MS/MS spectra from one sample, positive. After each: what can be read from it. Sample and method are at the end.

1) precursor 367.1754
109.0649:37[C7H9O+] 133.1013:36[C10H13+] 149.0963:43[C10H13O+] 187.1116:43[C13H15O+] 215.1071:59[C14H15O2+] 229.1226:53[C15H17O2+] 243.1381:41[C16H19O2+] 247.1326:37[C15H19O3+] 257.1180:50[C16H17O3+] 261.1112:36 266.0940:83[C17H14O3+•] 271.1336:40[C17H19O3+] 275.1285:52[C16H19O4+] 289.1441:52[C17H21O4+] 298.1208:40[C18H18O4+•] 306.2428:43 335.1517:41 367.1798:100[C19H27O7+ (precursor)]
Best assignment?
C19H27O7+; most likely C19H26O7 as [M+H]+. No structure assigned. (p = 0.88). RT = 498 s

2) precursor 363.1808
157.1014:24[C12H13+] 159.1172:21[C12H15+] 171.1172:23[C13H15+] 225.1275:24[C16H17O+] 229.1225:21[C15H17O2+] 239.1434:23[C17H19O+] 243.1383:31[C16H19O2+] 257.1533:24[C17H21O2+] 267.1387:21[C18H19O2+] 271.1338:24[C17H19O3+] 285.1488:40[C18H21O3+] 299.1647:31[C19H23O3+] 303.1600:30[C18H23O4+] 313.1442:23[C19H21O4+] 317.1752:32[C19H25O4+] 331.1544:32[C19H23O5+] 345.1703:41[C20H25O5+] 363.1800:100[C20H27O6+ (precursor)]
What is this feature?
C20H27O6+; most likely C20H26O6 as [M+H]+. No structure assigned. (p = 0.88). RT = 499 s

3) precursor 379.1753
157.1008:17[C12H13+] 171.1172:17[C13H15+] 199.1118:20[C14H15O+] 203.1066:15[C13H15O2+] 213.1274:15[C15H17O+] 217.1227:17[C14H17O2+] 241.1227:17[C16H17O2+] 255.1389:16[C17H19O2+] 259.1336:19[C16H19O3+] 283.1699:15[C19H23O2+] 287.1278:15[C17H19O4+] 301.1440:24[C18H21O4+] 301.1804:15[C19H25O3+] 319.1545:22[C18H23O5+] 329.1379:15[C19H21O5+] 347.1483:19[C19H23O6+] 361.2024:16 379.1736:100[C20H27O7+ (precursor)]
Identity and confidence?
C20H27O7+; most likely C20H26O7 as [M+H]+. No structure assigned. (p = 0.71). RT = 500 s.
Possible structures for C20H26O7 [M+H]+ (probability): COC(=O)CC1OC(=O)C=C2C3(C)CCCC(C)(C(C)=O)C3C(O)C3OC213 (0.15); COC1C2OC(=O)C(C2C(C)C)C2C3OC3C3(CC(C(C)=O)C(=O)O3)C12C (in silico) (0.03); COC(=O)C(C)C1OC(=O)CC2C1CC1OC(=O)C3(C)CC4OC4C2(C)C13 (in silico) (0.03); not listed (0.79)

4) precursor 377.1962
157.1014:27[C12H13+] 171.1170:29[C13H15+] 199.1120:27[C14H15O+] 211.1479:27[C16H19+] 229.1236:30[C15H17O2+] 239.1436:29[C17H19O+] 257.1175:30[C16H17O3+] 257.1543:29[C17H21O2+] 271.1698:29[C18H23O2+] 281.1539:34[C19H21O2+] 285.1491:37[C18H21O3+] 299.1646:59[C19H23O3+] 313.1805:33[C20H25O3+] 317.1756:31[C19H25O4+] 327.1596:30[C20H23O4+] 345.1705:40[C20H25O5+] 359.1859:64[C21H27O5+] 377.1964:100[C21H29O6+ (precursor)]
Annotation?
Composition C21H29O6+; not identified further. (p = 1.00). RT = 501 s

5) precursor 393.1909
109.0653:29[C7H9O+] 157.1014:33[C12H13+] 171.1170:33[C13H15+] 173.0961:32 199.1119:30[C14H15O+] 227.1071:28[C15H15O2+] 241.1230:36[C16H17O2+] 255.1385:41[C17H19O2+] 269.1537:29[C18H21O2+] 283.1333:38[C18H19O3+] 287.1644:29[C18H23O3+] 297.1490:31[C19H21O3+] 315.1598:51[C19H23O4+] 333.1704:32[C19H25O5+] 343.1547:33[C20H23O5+] 361.1652:38[C20H25O6+] 375.1808:41[C21H27O6+] 393.1904:100[C21H29O7+ (precursor)]
What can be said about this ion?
Composition C21H29O7+; not identified further. (p = 1.00). RT = 501 s

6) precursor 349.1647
145.1012:20[C11H13+] 183.1166:21[C14H15+] 211.1122:22[C15H15O+] 215.1075:21[C14H15O2+] 225.1285:21[C16H17O+] 229.1229:29[C15H17O2+] 243.1384:30[C16H19O2+] 257.1176:20[C16H17O3+] 271.1334:33[C17H19O3+] 271.1695:24[C18H23O2+] 285.1849:22 289.1443:29[C17H21O4+] 303.1592:23[C18H23O4+] 313.1801:25 317.1385:24[C18H21O5+] 331.1541:25[C19H23O5+] 331.1915:31 349.1635:100[C19H25O6+ (precursor)]
What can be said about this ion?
Composition C19H25O6+; not identified further. (p = 1.00). RT = 502 s

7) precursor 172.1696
109.1013:1 116.1071:19[C6H14NO+] 130.1592:19[C8H20N+] 148.9773:1 172.1697:100[C10H22NO+ (precursor)]
What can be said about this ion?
C10H22NO+; most likely C10H21NO as [M+H]+. No structure assigned. Class: Carboxylic acids and derivatives. (p = 0.98). RT = 503 s.
Possible structures for C10H21NO [M+H]+ (probability): N,N-Dibutylacetamide, CCCCN(CCCC)C(C)=O (0.17); not listed (0.83)

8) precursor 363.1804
133.1012:20[C10H13+] 197.1324:23[C15H17+] 215.1067:21[C14H15O2+] 225.1278:21[C16H17O+] 239.1435:22[C17H19O+] 243.1382:30[C16H19O2+] 257.1541:34[C17H21O2+] 267.1389:22[C18H19O2+] 271.1335:24[C17H19O3+] 271.1669:24 285.1487:41[C18H21O3+] 299.1646:32[C19H23O3+] 303.1597:27[C18H23O4+] 313.1443:27[C19H21O4+] 317.1750:27[C19H25O4+] 331.1545:25[C19H23O5+] 345.1695:32[C20H25O5+] 363.1795:100[C20H27O6+ (precursor)]
Annotation?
C20H27O6+; most likely C20H26O6 as [M+H]+. No structure assigned. (p = 0.88). RT = 505 s

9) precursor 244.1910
81.0701:8[C6H9+] 83.0858:10[C6H11+] 93.0700:8[C7H9+] 95.0857:5[C7H11+] 97.0650:5[C6H9O+] 107.0857:7[C8H11+] 109.1014:5[C8H13+] 111.0806:5[C7H11O+] 121.1014:7[C9H13+] 135.1168:5[C10H15+] 149.1327:31[C11H17+] 159.1169:5[C12H15+] 166.1592:21[C11H20N+] 167.1433:14[C11H19O+] 184.1698:5[C11H22NO+] 191.1795:4 194.1544:4[C12H20NO+] 212.1647:100[C12H22NO2+]
Annotation?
C13H26NO3+; most likely C13H25NO3 as [M+H]+. No structure assigned. Class: Fatty Acyls. (p = 0.99). RT = 505 s

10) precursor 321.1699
107.0857:56[C8H11+] 145.1012:31[C11H13+] 159.1169:30[C12H15+] 173.0966:34 173.1329:33[C13H17+] 187.1117:28[C13H15O+] 201.0916:33[C13H13O2+] 201.1273:34[C14H17O+] 215.1432:32[C15H19O+] 229.1223:35[C15H17O2+] 243.1379:49[C16H19O2+] 257.1541:29[C17H21O2+] 261.1114:28 261.1491:37[C16H21O3+] 275.1646:40[C17H23O3+] 289.1440:38[C17H21O4+] 303.1592:48[C18H23O4+] 321.1695:100[C18H25O5+ (precursor)]
Which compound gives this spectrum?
Composition C18H25O5+; not identified further. (p = 1.00). RT = 507 s

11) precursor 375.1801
107.0857:11[C8H11+] 157.1011:10[C12H13+] 173.0962:9 181.1009:9[C14H13+] 183.1169:9[C14H15+] 213.1269:9[C15H17O+] 241.1232:10[C16H17O2+] 251.1436:9[C18H19O+] 255.1386:14[C17H19O2+] 269.1542:16[C18H21O2+] 283.1332:12[C18H19O3+] 283.1695:11[C19H23O2+] 297.1489:17[C19H21O3+] 315.1592:16[C19H23O4+] 325.1442:12[C20H21O4+] 343.1540:11[C20H23O5+] 357.1694:15[C21H25O5+] 375.1794:100[C21H27O6+ (precursor)]
What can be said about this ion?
Composition C21H27O6+; not identified further. (p = 1.00). RT = 508 s

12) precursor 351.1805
121.1013:63[C9H13+] 157.1012:54[C12H13+] 159.1171:50[C12H15+] 171.1172:58[C13H15+] 173.0965:47 185.1327:56[C14H17+] 213.1279:56[C15H17O+] 217.1232:60[C14H17O2+] 231.1023:49[C14H15O3+] 231.1386:57[C15H19O2+] 245.1537:48[C16H21O2+] 259.1337:49[C16H19O3+] 273.1490:83[C17H21O3+] 291.1597:53[C17H23O4+] 301.1441:65[C18H21O4+] 319.1547:72[C18H23O5+] 333.1702:67[C19H25O5+] 351.1798:100[C19H27O6+ (precursor)]
What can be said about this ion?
C19H27O6+; most likely C19H26O6 as [M+H]+. No structure assigned. (p = 0.89). RT = 510 s

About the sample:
Source given for the study: environmental samples
MS platform: Q Exactive
Study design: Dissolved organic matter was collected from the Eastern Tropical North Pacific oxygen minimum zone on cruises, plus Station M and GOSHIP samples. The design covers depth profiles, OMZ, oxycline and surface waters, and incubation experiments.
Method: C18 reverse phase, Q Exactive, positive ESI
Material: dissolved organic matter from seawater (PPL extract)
Extract: solid phase extraction (PPL), methanol
Study: Lab ETNP 2017 and 2018
Keywords: DOM, marine metabolomes
Accession: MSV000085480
